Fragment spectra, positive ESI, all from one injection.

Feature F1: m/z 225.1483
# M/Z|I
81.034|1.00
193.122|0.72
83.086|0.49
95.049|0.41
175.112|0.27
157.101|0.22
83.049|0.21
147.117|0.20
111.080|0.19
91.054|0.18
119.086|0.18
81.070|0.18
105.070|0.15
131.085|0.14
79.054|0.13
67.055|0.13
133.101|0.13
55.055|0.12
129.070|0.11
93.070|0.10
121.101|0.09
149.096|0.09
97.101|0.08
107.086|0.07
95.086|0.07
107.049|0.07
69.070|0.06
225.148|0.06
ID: Composition C13H21O3+; not identified further. Estimated probability 1.00. Retention time: 259 s.
Peaks: 55.055 C4H7+ (C9H14O3 lost); 67.055 C5H7+ (C8H14O3 lost); 69.070 C5H9+ (C8H12O3 lost); 79.054 C6H7+ (C7H14O3 lost); 81.034 C5H5O+ (C8H16O2 lost); 81.070 C6H9+ (C7H12O3 lost); 83.049 C5H7O+ (C8H14O2 lost); 83.086 C6H11+ (C7H10O3 lost); 91.054 C7H7+ (C6H14O3 lost); 93.070 C7H9+ (C6H12O3 lost); 95.049 C6H7O+ (C7H14O2 lost); 95.086 C7H11+ (C6H10O3 lost); 97.101 C7H13+ (C6H8O3 lost); 105.070 C8H9+ (C5H12O3 lost); 107.049 C7H7O+ (C6H14O2 lost); 107.086 C8H11+ (C5H10O3 lost); 111.080 C7H11O+ (C6H10O2 lost); 119.086 C9H11+ (C4H10O3 lost); 121.101 C9H13+ (C4H8O3 lost); 129.070 C10H9+ (C3H12O3 lost); 131.085 C10H11+ (C3H10O3 lost); 133.101 C10H13+ (C3H8O3 lost); 147.117 C11H15+ (C2H6O3 lost); 149.096 C10H13O+ (C3H8O2 lost); 157.101 C12H13+ (CH8O3 lost); 175.112 C12H15O+ (CH6O2 lost); 193.122 C12H17O2+ (CH4O lost); 225.148 C13H21O3+ precursor

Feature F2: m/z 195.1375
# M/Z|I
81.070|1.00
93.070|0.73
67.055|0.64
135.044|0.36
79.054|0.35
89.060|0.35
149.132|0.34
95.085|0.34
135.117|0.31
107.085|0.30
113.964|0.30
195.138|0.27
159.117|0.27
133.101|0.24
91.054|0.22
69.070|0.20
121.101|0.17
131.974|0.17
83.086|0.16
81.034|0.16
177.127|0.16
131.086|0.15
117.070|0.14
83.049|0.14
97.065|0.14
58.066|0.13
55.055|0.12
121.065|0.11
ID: Composition C12H19O2+; not identified further. Estimated probability 1.00. Retention time: 269 s.
Peaks: 55.055 C4H7+ (C8H12O2 lost); 67.055 C5H7+ (C7H12O2 lost); 69.070 C5H9+ (C7H10O2 lost); 79.054 C6H7+ (C6H12O2 lost); 81.034 C5H5O+ (C7H14O lost); 81.070 C6H9+ (C6H10O2 lost); 83.049 C5H7O+ (C7H12O lost); 83.086 C6H11+ (C6H8O2 lost); 91.054 C7H7+ (C5H12O2 lost); 93.070 C7H9+ (C5H10O2 lost); 95.085 C7H11+ (C5H8O2 lost); 97.065 C6H9O+ (C6H10O lost); 107.085 C8H11+ (C4H8O2 lost); 117.070 C9H9+ (C3H10O2 lost); 121.065 C8H9O+ (C4H10O lost); 121.101 C9H13+ (C3H6O2 lost); 131.086 C10H11+ (C2H8O2 lost); 133.101 C10H13+ (C2H6O2 lost); 135.117 C10H15+ (C2H4O2 lost); 149.132 C11H17+ (CH2O2 lost); 159.117 C12H15+ (2 H2O lost); 177.127 C12H17O+ (H2O lost); 195.138 C12H19O2+ precursor

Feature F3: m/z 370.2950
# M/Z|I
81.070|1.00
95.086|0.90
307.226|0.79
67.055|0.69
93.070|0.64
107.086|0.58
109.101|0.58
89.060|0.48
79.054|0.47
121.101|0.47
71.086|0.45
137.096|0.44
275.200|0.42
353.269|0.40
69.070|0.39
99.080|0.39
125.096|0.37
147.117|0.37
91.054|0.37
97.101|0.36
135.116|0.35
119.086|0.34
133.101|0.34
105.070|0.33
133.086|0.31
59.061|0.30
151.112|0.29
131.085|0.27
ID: Ion C21H40NO4+, likely [M+NH4]+ of C21H36O4; structure open. Estimated probability 0.82. Retention time: 262 s.
Peaks: 67.055 C5H7+; 69.070 C5H9+; 71.086 C5H11+; 79.054 C6H7+; 81.070 C6H9+; 91.054 C7H7+; 93.070 C7H9+; 95.086 C7H11+; 97.101 C7H13+; 99.080 C6H11O+; 105.070 C8H9+; 107.086 C8H11+; 109.101 C8H13+; 119.086 C9H11+; 121.101 C9H13+; 125.096 C8H13O+; 131.085 C10H11+; 133.101 C10H13+; 135.116 C10H15+; 137.096 C9H13O+; 147.117 C11H15+; 151.112 C10H15O+; 275.200 C18H27O2+ (C3H13NO2 lost); 307.226 C19H31O3+ (C2H9NO lost); 353.269 C21H37O4+ (NH3 lost)

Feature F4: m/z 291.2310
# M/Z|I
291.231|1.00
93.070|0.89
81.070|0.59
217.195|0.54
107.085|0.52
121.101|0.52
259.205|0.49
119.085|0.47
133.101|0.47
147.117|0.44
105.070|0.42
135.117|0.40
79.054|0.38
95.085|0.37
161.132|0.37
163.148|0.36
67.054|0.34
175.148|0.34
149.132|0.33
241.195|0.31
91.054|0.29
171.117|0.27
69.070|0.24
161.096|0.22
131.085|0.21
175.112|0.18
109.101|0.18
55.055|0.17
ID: Composition C19H31O2+; not identified further. Estimated probability 1.00. Retention time: 265 s.
Peaks: 55.055 C4H7+; 67.054 C5H7+; 69.070 C5H9+; 79.054 C6H7+; 81.070 C6H9+; 91.054 C7H7+; 93.070 C7H9+ (C12H22O2 lost); 95.085 C7H11+ (C12H20O2 lost); 105.070 C8H9+ (C11H22O2 lost); 107.085 C8H11+ (C11H20O2 lost); 109.101 C8H13+ (C11H18O2 lost); 119.085 C9H11+ (C10H20O2 lost); 121.101 C9H13+ (C10H18O2 lost); 131.085 C10H11+ (C9H20O2 lost); 133.101 C10H13+ (C9H18O2 lost); 135.117 C10H15+ (C9H16O2 lost); 147.117 C11H15+ (C8H16O2 lost); 149.132 C11H17+ (C8H14O2 lost); 161.096 C11H13O+ (C8H18O lost); 161.132 C12H17+ (C7H14O2 lost); 163.148 C12H19+ (C7H12O2 lost); 175.112 C12H15O+ (C7H16O lost); 175.148 C13H19+ (C6H12O2 lost); 217.195 C16H25+ (C3H6O2 lost); 241.195 C18H25+ (CH6O2 lost); 259.205 C18H27O+ (CH4O lost); 291.231 C19H31O2+ precursor

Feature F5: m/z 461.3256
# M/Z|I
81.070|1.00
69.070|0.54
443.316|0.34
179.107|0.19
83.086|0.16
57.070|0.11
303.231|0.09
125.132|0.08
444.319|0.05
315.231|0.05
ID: Composition C28H45O5+; not identified further. Estimated probability 1.00. Retention time: 272 s.
Peaks: 57.070 C4H9+; 69.070 C5H9+; 81.070 C6H9+; 83.086 C6H11+; 125.132 C9H17+; 179.107 C11H15O2+; 303.231 C20H31O2+ (C8H14O3 lost); 315.231 C21H31O2+ (C7H14O3 lost); 443.316 C28H43O4+ (H2O lost)

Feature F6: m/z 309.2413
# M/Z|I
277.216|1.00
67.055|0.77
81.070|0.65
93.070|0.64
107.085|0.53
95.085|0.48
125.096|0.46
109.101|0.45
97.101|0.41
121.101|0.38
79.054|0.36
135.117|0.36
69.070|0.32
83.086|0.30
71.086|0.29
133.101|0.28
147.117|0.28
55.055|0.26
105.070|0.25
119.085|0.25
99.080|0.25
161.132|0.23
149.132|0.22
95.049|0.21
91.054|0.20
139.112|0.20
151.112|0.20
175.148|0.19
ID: Composition C19H33O3+; not identified further. Estimated probability 1.00. Retention time: 272 s.
Peaks: 55.055 C4H7+; 67.055 C5H7+; 69.070 C5H9+; 71.086 C5H11+; 79.054 C6H7+; 81.070 C6H9+; 83.086 C6H11+; 91.054 C7H7+; 93.070 C7H9+; 95.049 C6H7O+; 95.085 C7H11+; 97.101 C7H13+; 99.080 C6H11O+; 105.070 C8H9+; 107.085 C8H11+; 109.101 C8H13+; 119.085 C9H11+ (C10H22O3 lost); 121.101 C9H13+ (C10H20O3 lost); 125.096 C8H13O+ (C11H20O2 lost); 133.101 C10H13+ (C9H20O3 lost); 135.117 C10H15+ (C9H18O3 lost); 139.112 C9H15O+ (C10H18O2 lost); 147.117 C11H15+ (C8H18O3 lost); 149.132 C11H17+ (C8H16O3 lost); 151.112 C10H15O+ (C9H18O2 lost); 161.132 C12H17+ (C7H16O3 lost); 175.148 C13H19+ (C6H14O3 lost); 277.216 C18H29O2+ (CH4O lost)

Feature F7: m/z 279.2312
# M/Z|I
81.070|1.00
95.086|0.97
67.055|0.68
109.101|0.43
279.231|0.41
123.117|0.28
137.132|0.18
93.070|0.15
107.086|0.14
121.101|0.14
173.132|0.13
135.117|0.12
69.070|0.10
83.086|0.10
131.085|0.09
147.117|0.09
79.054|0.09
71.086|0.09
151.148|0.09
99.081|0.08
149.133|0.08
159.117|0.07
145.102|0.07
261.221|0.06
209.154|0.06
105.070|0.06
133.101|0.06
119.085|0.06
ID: Composition C18H31O2+; not identified further. Estimated probability 1.00. Retention time: 258 s.
Peaks: 67.055 C5H7+; 69.070 C5H9+; 71.086 C5H11+; 79.054 C6H7+; 81.070 C6H9+ (C12H22O2 lost); 83.086 C6H11+ (C12H20O2 lost); 93.070 C7H9+ (C11H22O2 lost); 95.086 C7H11+ (C11H20O2 lost); 99.081 C6H11O+ (C12H20O lost); 105.070 C8H9+ (C10H22O2 lost); 107.086 C8H11+ (C10H20O2 lost); 109.101 C8H13+ (C10H18O2 lost); 119.085 C9H11+ (C9H20O2 lost); 121.101 C9H13+ (C9H18O2 lost); 123.117 C9H15+ (C9H16O2 lost); 131.085 C10H11+ (C8H20O2 lost); 133.101 C10H13+ (C8H18O2 lost); 135.117 C10H15+ (C8H16O2 lost); 137.132 C10H17+ (C8H14O2 lost); 145.102 C11H13+ (C7H18O2 lost); 147.117 C11H15+ (C7H16O2 lost); 149.133 C11H17+ (C7H14O2 lost); 151.148 C11H19+ (C7H12O2 lost); 209.154 C13H21O2+ (C5H10 lost); 261.221 C18H29O+ (H2O lost); 279.231 C18H31O2+ precursor

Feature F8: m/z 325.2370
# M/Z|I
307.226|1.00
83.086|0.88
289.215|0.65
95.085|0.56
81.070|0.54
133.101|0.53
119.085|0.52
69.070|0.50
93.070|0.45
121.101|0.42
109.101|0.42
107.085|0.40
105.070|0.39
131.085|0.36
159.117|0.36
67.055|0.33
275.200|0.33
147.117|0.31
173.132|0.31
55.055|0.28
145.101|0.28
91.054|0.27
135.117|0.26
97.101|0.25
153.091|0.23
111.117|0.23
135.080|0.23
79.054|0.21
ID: Composition C19H33O4+; not identified further. Estimated probability 1.00. Retention time: 263 s.
Peaks: 55.055 C4H7+; 67.055 C5H7+; 69.070 C5H9+; 79.054 C6H7+; 81.070 C6H9+; 83.086 C6H11+; 91.054 C7H7+; 93.070 C7H9+; 95.085 C7H11+; 97.101 C7H13+; 105.070 C8H9+; 107.085 C8H11+; 109.101 C8H13+; 111.117 C8H15+; 119.085 C9H11+; 121.101 C9H13+; 131.085 C10H11+ (C9H22O4 lost); 133.101 C10H13+ (C9H20O4 lost); 135.080 C9H11O+ (C10H22O3 lost); 135.117 C10H15+ (C9H18O4 lost); 145.101 C11H13+ (C8H20O4 lost); 147.117 C11H15+ (C8H18O4 lost); 153.091 C9H13O2+ (C10H20O2 lost); 159.117 C12H15+ (C7H18O4 lost); 173.132 C13H17+ (C6H16O4 lost); 275.200 C18H27O2+ (CH6O2 lost); 289.215 C19H29O2+ (2 H2O lost); 307.226 C19H31O3+ (H2O lost)

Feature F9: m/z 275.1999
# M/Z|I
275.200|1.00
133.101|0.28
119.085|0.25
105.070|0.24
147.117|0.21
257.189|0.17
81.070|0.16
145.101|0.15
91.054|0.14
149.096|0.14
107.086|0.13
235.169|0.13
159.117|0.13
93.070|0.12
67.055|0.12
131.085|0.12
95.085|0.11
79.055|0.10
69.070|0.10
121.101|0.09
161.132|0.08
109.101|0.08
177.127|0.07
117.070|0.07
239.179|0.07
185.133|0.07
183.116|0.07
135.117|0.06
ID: Composition C18H27O2+; not identified further. Class: Fatty Acyls. Possibly formed in the source. Estimated probability 1.00. Retention time: 263 s.
Peaks: 67.055 C5H7+; 69.070 C5H9+; 79.055 C6H7+ (C12H20O2 lost); 81.070 C6H9+ (C12H18O2 lost); 91.054 C7H7+ (C11H20O2 lost); 93.070 C7H9+ (C11H18O2 lost); 95.085 C7H11+ (C11H16O2 lost); 105.070 C8H9+ (C10H18O2 lost); 107.086 C8H11+ (C10H16O2 lost); 109.101 C8H13+ (C10H14O2 lost); 117.070 C9H9+ (C9H18O2 lost); 119.085 C9H11+ (C9H16O2 lost); 121.101 C9H13+ (C9H14O2 lost); 131.085 C10H11+ (C8H16O2 lost); 133.101 C10H13+ (C8H14O2 lost); 135.117 C10H15+ (C8H12O2 lost); 145.101 C11H13+ (C7H14O2 lost); 147.117 C11H15+ (C7H12O2 lost); 149.096 C10H13O+ (C8H14O lost); 159.117 C12H15+ (C6H12O2 lost); 161.132 C12H17+ (C6H10O2 lost); 177.127 C12H17O+ (C6H10O lost); 185.133 C14H17+ (C4H10O2 lost); 235.169 C15H23O2+ (C3H4 lost); 239.179 C18H23+ (2 H2O lost); 257.189 C18H25O+ (H2O lost); 275.200 C18H27O2+ precursor

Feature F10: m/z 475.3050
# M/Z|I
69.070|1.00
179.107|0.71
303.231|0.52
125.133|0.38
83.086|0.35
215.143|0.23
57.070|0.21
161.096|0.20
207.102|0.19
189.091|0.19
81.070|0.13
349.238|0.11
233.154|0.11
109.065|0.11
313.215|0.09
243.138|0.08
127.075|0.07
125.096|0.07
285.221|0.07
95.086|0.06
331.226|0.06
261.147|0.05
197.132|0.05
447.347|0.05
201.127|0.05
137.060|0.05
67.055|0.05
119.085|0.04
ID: Composition C28H43O6+; not identified further. Estimated probability 0.94. Retention time: 261 s.
Peaks: 57.070 C4H9+; 67.055 C5H7+; 69.070 C5H9+; 81.070 C6H9+; 83.086 C6H11+; 95.086 C7H11+; 109.065 C7H9O+; 119.085 C9H11+; 125.096 C8H13O+; 125.133 C9H17+; 127.075 C7H11O2+; 137.060 C8H9O2+; 161.096 C11H13O+; 179.107 C11H15O2+; 189.091 C12H13O2+; 197.132 C15H17+; 201.127 C14H17O+; 207.102 C12H15O3+; 215.143 C15H19O+; 233.154 C15H21O2+; 243.138 C16H19O2+; 261.147 C16H21O3+; 285.221 C20H29O+ (C8H14O5 lost); 303.231 C20H31O2+ (C8H12O4 lost); 313.215 C21H29O2+ (C7H14O4 lost); 331.226 C21H31O3+ (C7H12O3 lost); 349.238 C21H33O4+ (C7H10O2 lost)

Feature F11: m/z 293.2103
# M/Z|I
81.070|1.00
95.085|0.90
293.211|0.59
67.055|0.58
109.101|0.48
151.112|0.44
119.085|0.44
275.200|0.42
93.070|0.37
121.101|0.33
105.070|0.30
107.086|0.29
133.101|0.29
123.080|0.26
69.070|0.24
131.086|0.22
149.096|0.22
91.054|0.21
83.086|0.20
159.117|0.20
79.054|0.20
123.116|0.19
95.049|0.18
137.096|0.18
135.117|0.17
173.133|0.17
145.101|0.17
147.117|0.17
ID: Composition C18H29O3+; not identified further. Class: Fatty Acyls. Possibly formed in the source. Estimated probability 1.00. Retention time: 263 s.
Peaks: 67.055 C5H7+; 69.070 C5H9+; 79.054 C6H7+; 81.070 C6H9+; 83.086 C6H11+; 91.054 C7H7+; 93.070 C7H9+; 95.049 C6H7O+ (C12H22O2 lost); 95.085 C7H11+ (C11H18O3 lost); 105.070 C8H9+ (C10H20O3 lost); 107.086 C8H11+ (C10H18O3 lost); 109.101 C8H13+ (C10H16O3 lost); 119.085 C9H11+ (C9H18O3 lost); 121.101 C9H13+ (C9H16O3 lost); 123.080 C8H11O+ (C10H18O2 lost); 123.116 C9H15+ (C9H14O3 lost); 131.086 C10H11+ (C8H18O3 lost); 133.101 C10H13+ (C8H16O3 lost); 135.117 C10H15+ (C8H14O3 lost); 137.096 C9H13O+ (C9H16O2 lost); 145.101 C11H13+ (C7H16O3 lost); 147.117 C11H15+ (C7H14O3 lost); 149.096 C10H13O+ (C8H16O2 lost); 151.112 C10H15O+ (C8H14O2 lost); 159.117 C12H15+ (C6H14O3 lost); 173.133 C13H17+ (C5H12O3 lost); 275.200 C18H27O2+ (H2O lost); 293.211 C18H29O3+ precursor

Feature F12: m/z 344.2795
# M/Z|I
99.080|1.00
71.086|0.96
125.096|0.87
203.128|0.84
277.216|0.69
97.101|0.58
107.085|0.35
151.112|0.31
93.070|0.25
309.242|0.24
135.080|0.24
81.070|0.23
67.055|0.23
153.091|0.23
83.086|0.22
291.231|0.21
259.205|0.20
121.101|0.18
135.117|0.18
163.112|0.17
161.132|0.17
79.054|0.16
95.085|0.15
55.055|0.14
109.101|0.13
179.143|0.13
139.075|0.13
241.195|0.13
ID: Composition C19H38NO4+; not identified further. Estimated probability 0.97. Retention time: 258 s.
Peaks: 55.055 C4H7+; 67.055 C5H7+; 71.086 C5H11+; 79.054 C6H7+; 81.070 C6H9+; 83.086 C6H11+; 93.070 C7H9+; 95.085 C7H11+; 97.101 C7H13+; 99.080 C6H11O+; 107.085 C8H11+; 109.101 C8H13+; 121.101 C9H13+; 125.096 C8H13O+; 135.080 C9H11O+; 135.117 C10H15+; 139.075 C8H11O2+; 151.112 C10H15O+ (C9H23NO3 lost); 153.091 C9H13O2+ (C10H25NO2 lost); 161.132 C12H17+ (C7H21NO4 lost); 163.112 C11H15O+ (C8H23NO3 lost); 179.143 C12H19O+ (C7H19NO3 lost); 203.128 C10H19O4+ (C9H19N lost); 241.195 C18H25+ (CH13NO4 lost); 259.205 C18H27O+ (CH11NO3 lost); 277.216 C18H29O2+ (CH9NO2 lost); 291.231 C19H31O2+ (2 H2O + NH3 lost); 309.242 C19H33O3+ (H2O + NH3 lost)

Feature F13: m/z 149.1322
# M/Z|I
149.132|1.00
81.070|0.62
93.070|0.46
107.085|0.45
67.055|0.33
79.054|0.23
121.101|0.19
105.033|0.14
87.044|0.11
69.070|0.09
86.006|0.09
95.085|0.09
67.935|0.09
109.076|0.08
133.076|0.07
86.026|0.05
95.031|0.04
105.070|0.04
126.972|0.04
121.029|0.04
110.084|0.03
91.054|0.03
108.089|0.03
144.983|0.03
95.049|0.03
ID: Composition C11H17+; not identified further. Estimated probability 1.00. Retention time: 269 s.
Peaks: 67.055 C5H7+ (C6H10 lost); 69.070 C5H9+ (C6H8 lost); 79.054 C6H7+ (C5H10 lost); 81.070 C6H9+ (C5H8 lost); 91.054 C7H7+ (C4H10 lost); 93.070 C7H9+ (C4H8 lost); 95.085 C7H11+ (C4H6 lost); 105.070 C8H9+ (C3H8 lost); 107.085 C8H11+ (C3H6 lost); 121.101 C9H13+ (C2H4 lost); 149.132 C11H17+ precursor

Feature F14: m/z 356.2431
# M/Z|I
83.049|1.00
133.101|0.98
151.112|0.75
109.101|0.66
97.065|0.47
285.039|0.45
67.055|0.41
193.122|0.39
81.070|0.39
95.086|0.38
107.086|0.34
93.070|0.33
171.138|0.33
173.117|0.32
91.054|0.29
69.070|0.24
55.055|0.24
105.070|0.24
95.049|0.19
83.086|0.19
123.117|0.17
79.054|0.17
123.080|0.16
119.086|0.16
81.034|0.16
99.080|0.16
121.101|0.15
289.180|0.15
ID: Ion C19H34NO5+, likely [M+NH4]+ of C19H30O5; structure open. Estimated probability 0.94. Retention time: 258 s.
Peaks: 55.055 C4H7+; 67.055 C5H7+; 69.070 C5H9+; 79.054 C6H7+; 81.034 C5H5O+; 81.070 C6H9+; 83.049 C5H7O+; 83.086 C6H11+; 91.054 C7H7+; 93.070 C7H9+; 95.049 C6H7O+; 95.086 C7H11+; 97.065 C6H9O+; 99.080 C6H11O+; 105.070 C8H9+; 107.086 C8H11+; 109.101 C8H13+; 119.086 C9H11+; 121.101 C9H13+; 123.080 C8H11O+; 123.117 C9H15+; 133.101 C10H13+; 151.112 C10H15O+; 171.138 C10H19O2+ (C9H15NO3 lost); 173.117 C9H17O3+ (C10H17NO2 lost); 193.122 C12H17O2+ (C7H17NO3 lost); 289.180 C18H25O3+ (CH9NO2 lost)

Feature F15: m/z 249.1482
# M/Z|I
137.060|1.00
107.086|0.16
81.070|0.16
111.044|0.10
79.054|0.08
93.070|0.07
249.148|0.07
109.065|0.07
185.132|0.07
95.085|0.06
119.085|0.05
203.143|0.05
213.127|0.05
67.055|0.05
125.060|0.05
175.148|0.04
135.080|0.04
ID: Composition C15H21O3+; not identified further. Estimated probability 1.00. Retention time: 254 s.
Peaks: 67.055 C5H7+ (C10H14O3 lost); 79.054 C6H7+ (C9H14O3 lost); 81.070 C6H9+ (C9H12O3 lost); 93.070 C7H9+ (C8H12O3 lost); 95.085 C7H11+ (C8H10O3 lost); 107.086 C8H11+ (C7H10O3 lost); 109.065 C7H9O+ (C8H12O2 lost); 111.044 C6H7O2+ (C9H14O lost); 119.085 C9H11+ (C6H10O3 lost); 125.060 C7H9O2+ (C8H12O lost); 135.080 C9H11O+ (C6H10O2 lost); 137.060 C8H9O2+ (C7H12O lost); 175.148 C13H19+ (C2H2O3 lost); 185.132 C14H17+ (CH2O2 + H2O lost); 203.143 C14H19O+ (CH2O2 lost); 213.127 C15H17O+ (2 H2O lost); 249.148 C15H21O3+ precursor

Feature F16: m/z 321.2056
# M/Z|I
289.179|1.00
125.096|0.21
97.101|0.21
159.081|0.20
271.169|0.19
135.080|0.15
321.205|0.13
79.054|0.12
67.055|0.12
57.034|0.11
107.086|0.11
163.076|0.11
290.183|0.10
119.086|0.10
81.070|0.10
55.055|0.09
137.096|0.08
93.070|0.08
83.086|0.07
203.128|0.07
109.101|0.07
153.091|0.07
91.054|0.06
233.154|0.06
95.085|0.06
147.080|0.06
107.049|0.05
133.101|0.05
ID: Ion C19H29O4+, likely [M+H]+ of C19H28O4; structure open. Estimated probability 0.93. Retention time: 252 s.
Peaks: 55.055 C4H7+; 57.034 C3H5O+; 67.055 C5H7+; 79.054 C6H7+; 81.070 C6H9+; 83.086 C6H11+; 91.054 C7H7+; 93.070 C7H9+; 95.085 C7H11+; 97.101 C7H13+; 107.049 C7H7O+; 107.086 C8H11+; 109.101 C8H13+; 119.086 C9H11+; 125.096 C8H13O+ (C11H16O3 lost); 133.101 C10H13+ (C9H16O4 lost); 135.080 C9H11O+ (C10H18O3 lost); 137.096 C9H13O+ (C10H16O3 lost); 147.080 C10H11O+ (C9H18O3 lost); 153.091 C9H13O2+ (C10H16O2 lost); 159.081 C11H11O+ (C8H18O3 lost); 163.076 C10H11O2+ (C9H18O2 lost); 203.128 C10H19O4+ (C9H10 lost); 233.154 C15H21O2+ (C4H8O2 lost); 271.169 C18H23O2+ (CH6O2 lost); 289.179 C18H25O3+ (CH4O lost); 321.205 C19H29O4+ precursor

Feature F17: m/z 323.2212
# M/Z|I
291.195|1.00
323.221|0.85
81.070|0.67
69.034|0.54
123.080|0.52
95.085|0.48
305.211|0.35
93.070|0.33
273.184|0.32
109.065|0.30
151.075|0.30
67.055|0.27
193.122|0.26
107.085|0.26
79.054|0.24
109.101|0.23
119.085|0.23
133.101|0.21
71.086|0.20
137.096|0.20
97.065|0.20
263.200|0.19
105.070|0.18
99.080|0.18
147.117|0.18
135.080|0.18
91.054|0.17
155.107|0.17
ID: Composition C19H31O4+; not identified further. Estimated probability 1.00. Retention time: 266 s.
Peaks: 67.055 C5H7+; 69.034 C4H5O+; 71.086 C5H11+; 79.054 C6H7+; 81.070 C6H9+; 91.054 C7H7+; 93.070 C7H9+; 95.085 C7H11+; 97.065 C6H9O+; 99.080 C6H11O+; 105.070 C8H9+; 107.085 C8H11+; 109.065 C7H9O+; 109.101 C8H13+; 119.085 C9H11+; 123.080 C8H11O+; 133.101 C10H13+ (C9H18O4 lost); 135.080 C9H11O+ (C10H20O3 lost); 137.096 C9H13O+ (C10H18O3 lost); 147.117 C11H15+ (C8H16O4 lost); 151.075 C9H11O2+ (C10H20O2 lost); 155.107 C9H15O2+ (C10H16O2 lost); 193.122 C12H17O2+ (C7H14O2 lost); 263.200 C17H27O2+ (C2H4O2 lost); 273.184 C18H25O2+ (CH6O2 lost); 291.195 C18H27O3+ (CH4O lost); 305.211 C19H29O3+ (H2O lost); 323.221 C19H31O4+ precursor

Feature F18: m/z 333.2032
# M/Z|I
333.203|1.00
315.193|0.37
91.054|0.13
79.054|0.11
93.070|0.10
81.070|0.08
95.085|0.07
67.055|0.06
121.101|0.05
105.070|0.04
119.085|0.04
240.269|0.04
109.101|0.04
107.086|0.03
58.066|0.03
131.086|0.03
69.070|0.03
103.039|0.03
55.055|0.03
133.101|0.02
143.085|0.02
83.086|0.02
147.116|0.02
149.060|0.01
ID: Ion C18H30NaO4+, likely [M+Na]+ of C18H30O4; structure open. Estimated probability 0.95. Retention time: 264 s.
Peaks: 55.055 C4H7+; 67.055 C5H7+; 69.070 C5H9+; 79.054 C6H7+; 81.070 C6H9+; 83.086 C6H11+; 91.054 C7H7+; 93.070 C7H9+; 95.085 C7H11+; 103.039 C4H7O3+; 105.070 C8H9+; 107.086 C8H11+; 109.101 C8H13+; 119.085 C9H11+; 121.101 C9H13+; 131.086 C10H11+; 133.101 C10H13+; 143.085 C11H11+ (C7H19NaO4 lost); 147.116 C11H15+ (C7H15NaO4 lost); 149.060 C9H9O2+ (C9H21NaO2 lost); 315.193 C18H28NaO3+ (H2O lost); 333.203 C18H30NaO4+ precursor

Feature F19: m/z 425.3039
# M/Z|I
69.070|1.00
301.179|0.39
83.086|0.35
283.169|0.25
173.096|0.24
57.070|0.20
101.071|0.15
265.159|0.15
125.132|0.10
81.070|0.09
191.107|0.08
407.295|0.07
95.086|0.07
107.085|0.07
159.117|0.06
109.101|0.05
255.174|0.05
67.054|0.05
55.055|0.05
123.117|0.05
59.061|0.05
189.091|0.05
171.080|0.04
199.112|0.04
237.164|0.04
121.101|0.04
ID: Composition C28H41O3+; not identified further. Estimated probability 1.00. Retention time: 268 s.
Peaks: 55.055 C4H7+; 57.070 C4H9+; 67.054 C5H7+; 69.070 C5H9+; 81.070 C6H9+; 83.086 C6H11+; 95.086 C7H11+; 107.085 C8H11+; 109.101 C8H13+; 121.101 C9H13+; 123.117 C9H15+; 125.132 C9H17+; 159.117 C12H15+; 171.080 C12H11O+; 173.096 C12H13O+; 189.091 C12H13O2+; 191.107 C12H15O2+; 199.112 C14H15O+; 237.164 C18H21+ (C10H20O3 lost); 255.174 C18H23O+ (C10H18O2 lost); 265.159 C19H21O+ (C9H20O2 lost); 283.169 C19H23O2+ (C9H18O lost); 301.179 C19H25O3+ (C9H16 lost); 407.295 C28H39O2+ (H2O lost)

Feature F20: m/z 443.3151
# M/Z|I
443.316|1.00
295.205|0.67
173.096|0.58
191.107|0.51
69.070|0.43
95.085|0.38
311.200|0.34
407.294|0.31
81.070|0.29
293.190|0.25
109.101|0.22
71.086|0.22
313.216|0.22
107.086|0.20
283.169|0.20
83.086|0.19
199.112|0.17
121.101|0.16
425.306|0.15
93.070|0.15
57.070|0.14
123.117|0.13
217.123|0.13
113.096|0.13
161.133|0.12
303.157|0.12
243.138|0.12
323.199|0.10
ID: Composition C28H43O4+; not identified further. Estimated probability 0.91. Retention time: 255 s.
Peaks: 57.070 C4H9+; 69.070 C5H9+; 71.086 C5H11+; 81.070 C6H9+; 83.086 C6H11+; 93.070 C7H9+; 95.085 C7H11+; 107.086 C8H11+; 109.101 C8H13+; 113.096 C7H13O+; 121.101 C9H13+; 123.117 C9H15+; 161.133 C12H17+; 173.096 C12H13O+; 191.107 C12H15O2+; 199.112 C14H15O+; 217.123 C14H17O2+; 243.138 C16H19O2+; 283.169 C19H23O2+ (C9H20O2 lost); 295.205 C21H27O+ (C7H16O3 lost); 311.200 C21H27O2+ (C7H16O2 lost); 313.216 C21H29O2+ (C7H14O2 lost); 407.294 C28H39O2+ (2 H2O lost); 425.306 C28H41O3+ (H2O lost); 443.316 C28H43O4+ precursor

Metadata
Source given for the study: environmental samples
MS platform: Q Exactive
Preparation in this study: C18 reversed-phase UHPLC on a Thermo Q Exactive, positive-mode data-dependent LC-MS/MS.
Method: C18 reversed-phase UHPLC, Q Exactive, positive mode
Title: EMP 500 Metabolomics
Keywords: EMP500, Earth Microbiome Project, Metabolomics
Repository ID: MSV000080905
